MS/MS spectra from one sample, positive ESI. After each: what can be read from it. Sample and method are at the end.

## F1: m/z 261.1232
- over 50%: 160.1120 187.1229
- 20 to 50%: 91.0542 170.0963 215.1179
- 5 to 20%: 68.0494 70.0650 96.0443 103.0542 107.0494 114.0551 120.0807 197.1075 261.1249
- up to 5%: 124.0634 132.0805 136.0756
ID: The ion is C14H17N2O3+. Retention time: 1.6 min. CE 50.
Candidates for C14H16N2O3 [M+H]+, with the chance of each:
- 14% cyclo(-L-Phe-D-6-Hyp), O=C1C(Cc2ccccc2)N=C(O)C2(O)CCCN12
- 6% cyclo(Phe-4-Hyp), O=C1C(Cc2ccccc2)N=C(O)C2CC(O)CN12
- 6% 3S-hydroxylcyclo(S-Pro-S-Phe), O=C1NC(Cc2ccccc2)C(=O)N2C(O)CCC12
- 74% not listed
Peak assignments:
- 261.1249 C14H17N2O3+ precursor
- 215.1179 C13H15N2O+ (loss of CH2O2)
- 197.1075 C13H13N2+ (loss of CH2O2 + H2O)
- 187.1229 C12H15N2+ (loss of C2H2O3)
- 170.0963 C12H12N+ (loss of C2H5NO3)
- 160.1120 C11H14N+
- 120.0807 C8H10N+
- 114.0551 C5H8NO2+
- 107.0494 C7H7O+
- 103.0542 C8H7+
- 96.0443 C5H6NO+
- 91.0542 C7H7+
- 70.0650 C4H8N+
- 68.0494 C4H6N+

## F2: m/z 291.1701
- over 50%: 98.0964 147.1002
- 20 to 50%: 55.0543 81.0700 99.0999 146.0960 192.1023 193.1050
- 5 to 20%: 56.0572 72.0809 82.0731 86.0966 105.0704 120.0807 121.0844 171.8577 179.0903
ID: C16H23N2O3+; most likely C16H22N2O3 as [M+H]+. No structure assigned. Likely class: Carboxylic acids and derivatives. Retention time: 1.6 min. CE 50.
Peak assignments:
- 192.1023 C11H14NO2+ (loss of C5H9NO)
- 146.0960 C10H12N+
- 120.0807 C8H10N+
- 105.0704 C8H9+
- 98.0964 C6H12N+
- 86.0966 C5H12N+
- 81.0700 C6H9+
- 72.0809 C4H10N+
- 55.0543 C4H7+

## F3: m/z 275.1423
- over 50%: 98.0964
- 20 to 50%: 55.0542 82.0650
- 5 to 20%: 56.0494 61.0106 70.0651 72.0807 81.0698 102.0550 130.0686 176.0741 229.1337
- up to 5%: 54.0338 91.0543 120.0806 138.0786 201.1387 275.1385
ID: C12H23N2O3S+; most likely C12H22N2O3S as [M+H]+. No structure assigned. Retention time: 1.6 min. CE 50.
Peak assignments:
- 176.0741 C7H14NO2S+ (loss of C5H9NO)
- 130.0686 C6H12NS+
- 120.0806 C8H10N+
- 102.0550 C4H8NO2+
- 98.0964 C6H12N+
- 91.0543 C7H7+
- 82.0650 C5H8N+
- 81.0698 C6H9+
- 72.0807 C4H10N+
- 70.0651 C4H8N+
- 61.0106 C2H5S+
- 56.0494 C3H6N+
- 55.0542 C4H7+

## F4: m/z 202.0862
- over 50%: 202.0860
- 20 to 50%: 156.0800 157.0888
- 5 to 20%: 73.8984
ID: C12H12NO2+; most likely C12H11NO2 as [M+H]+. No structure assigned. Retention time: 1.6 min. CE 50.
Candidates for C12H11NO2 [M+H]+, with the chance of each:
- 15% 2-quinolin-6-ylpropanoic acid, CC(C(=O)O)c1ccc2ncccc2c1
- 85% not listed
Peak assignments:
- 202.0860 C12H12NO2+ precursor
- 157.0888 C11H11N+•
- 156.0800 C11H10N+ (loss of CH2O2)

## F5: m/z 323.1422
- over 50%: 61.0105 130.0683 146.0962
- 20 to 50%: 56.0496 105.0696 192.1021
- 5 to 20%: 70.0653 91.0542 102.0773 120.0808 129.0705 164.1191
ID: C16H23N2O3S+; most likely C16H22N2O3S as [M+H]+. No structure assigned. Retention time: 1.6 min. CE 50.
Peak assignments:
- 192.1021 C11H14NO2+
- 164.1191 C11H16O+•
- 146.0962 C10H12N+
- 130.0683 C6H12NS+
- 129.0705 C10H9+
- 120.0808 C8H10N+
- 105.0696 C8H9+
- 91.0542 C7H7+
- 70.0653 C4H8N+
- 61.0105 C2H5S+
- 56.0496 C3H6N+

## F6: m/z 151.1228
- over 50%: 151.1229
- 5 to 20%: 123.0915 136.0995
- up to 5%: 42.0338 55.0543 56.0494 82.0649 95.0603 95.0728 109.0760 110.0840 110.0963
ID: The ion is C9H15N2+. Retention time: 1.6 min. CE 50.
Peak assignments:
- 151.1229 C9H15N2+ precursor
- 136.0995 C8H12N2+•
- 123.0915 C7H11N2+ (loss of C2H4)
- 110.0963 C7H12N+ (loss of C2H3N)
- 109.0760 C6H9N2+ (loss of C3H6)
- 95.0603 C5H7N2+ (loss of C4H8)
- 82.0649 C5H8N+ (loss of C4H7N)
- 56.0494 C3H6N+ (loss of C6H9N)
- 55.0543 C4H7+ (loss of C5H8N2)
- 42.0338 C2H4N+

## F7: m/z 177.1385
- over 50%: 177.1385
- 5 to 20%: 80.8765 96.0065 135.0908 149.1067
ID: C11H17N2+; most likely C11H16N2 as [M+H]+. No structure assigned. Retention time: 1.6 min. CE 50.
Candidates, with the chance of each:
- 15% 3-methyl-4-pyrrolidin-1-ylaniline, Cc1cc(N)ccc1N1CCCC1 as [M+H]+
- 5% 1-aza-7-azoniatricyclo[7.4.0.02,7]trideca-2(7),8-diene, c1c2n(c3[n+]1CCCC3)CCCC2 as [M]+
- 4% 2,6-dimethyl-1,2,3,4-tetrahydroquinolin-7-amine, Cc1cc2c(cc1N)NC(C)CC2 as [M+H]+
- 76% not listed
Peak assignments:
- 177.1385 C11H17N2+ precursor
- 149.1067 C9H13N2+ (loss of C2H4)
- 135.0908 C8H11N2+ (loss of C3H6)

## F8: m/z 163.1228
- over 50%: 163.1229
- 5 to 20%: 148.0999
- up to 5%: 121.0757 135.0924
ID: The ion is C10H15N2+. Retention time: 1.6 min. CE 50.
Peak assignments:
- 163.1229 C10H15N2+ precursor
- 148.0999 C9H12N2+•
- 135.0924 C8H11N2+ (loss of C2H4)
- 121.0757 C7H9N2+ (loss of C3H6)

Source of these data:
Instrument: Thermo Orbitrap Exploris 240
Run type: pooled QC
Run details: material: Bacterial cells
Project: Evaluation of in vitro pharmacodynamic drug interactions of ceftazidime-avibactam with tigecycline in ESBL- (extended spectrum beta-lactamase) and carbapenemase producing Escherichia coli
